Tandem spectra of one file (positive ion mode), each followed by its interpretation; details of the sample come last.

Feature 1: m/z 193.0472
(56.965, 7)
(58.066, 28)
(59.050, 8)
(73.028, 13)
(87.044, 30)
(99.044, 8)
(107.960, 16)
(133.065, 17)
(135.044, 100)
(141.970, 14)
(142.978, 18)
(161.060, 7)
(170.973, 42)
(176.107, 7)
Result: Likely formula C8H10O4 ([M+Na]+, ion C8H10NaO4+). This ion alone may not settle the call. Estimated probability 0.93. Retention time: 0.9 min.
Peaks:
- 135.044 = C8H7O2+ (H3NaO2 lost)
- 99.044 = C5H7O2+ (C3H3NaO2 lost)
- 87.044 = C4H7O2+ (C4H3NaO2 lost)
- 73.028 = C3H5O2+ (C5H5NaO2 lost)
- 59.050 = C3H7O+ (C5H3NaO3 lost)

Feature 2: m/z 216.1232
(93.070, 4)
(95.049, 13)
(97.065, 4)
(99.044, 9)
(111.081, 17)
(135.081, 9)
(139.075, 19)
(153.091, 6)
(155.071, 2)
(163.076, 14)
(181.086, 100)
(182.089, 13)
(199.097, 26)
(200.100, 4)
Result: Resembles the [M+CH3CN+H]+ spectrum of methyl 3,4,5-trihydroxycyclohexene-1-carboxylate (COC(=O)C1=CC(O)C(O)C(O)C1, m/z 230.1023); the precursor differs by +H2 -O. That gives C8H14O4 ([M+CH3CN+H]+). The link is tentative. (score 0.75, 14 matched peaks). Retention time: 1.7 min.
Peaks:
- 199.097 = C10H15O4+ (NH3 lost)
- 181.086 = C10H13O3+ (H2O + NH3 lost)
- 163.076 = C10H11O2+ (2 H2O + NH3 lost)
- 153.091 = C9H13O2+ (CH5NO2 lost)
- 139.075 = C8H11O2+ (C2H7NO2 lost)
- 135.081 = C9H11O+ (CH7NO3 lost)
- 111.081 = C7H11O+ (C3H7NO3 lost)
- 97.065 = C6H9O+ (C4H9NO3 lost)
- 93.070 = C7H9+ (C3H9NO4 lost)

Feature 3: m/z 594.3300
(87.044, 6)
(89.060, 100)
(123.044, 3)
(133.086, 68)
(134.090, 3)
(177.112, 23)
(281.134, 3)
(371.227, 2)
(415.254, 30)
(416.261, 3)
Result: Likely formula C24H48O15 ([M+NH4]+, ion C24H52NO15+). Estimated probability 0.99. Retention time: 1.8 min.
Peaks:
- 415.254 = C18H39O10+ (C6H13NO5 lost)
- 177.112 = C8H17O4+
- 133.086 = C6H13O3+
- 89.060 = C4H9O2+
- 87.044 = C4H7O2+
Candidates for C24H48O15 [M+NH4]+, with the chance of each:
- OCCOCCOCCOCCOCCOCCOCCOCCOCCOC1OC(CO)C(O)C(O)C1O (in silico) (0.21)
- something else (0.79)

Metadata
Sample origin: Homo sapiens
MS platform: Q Exactive
Time: day 5
Material: oral cavity swab
Method: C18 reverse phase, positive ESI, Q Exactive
Extract: ethanol-water (9:1)
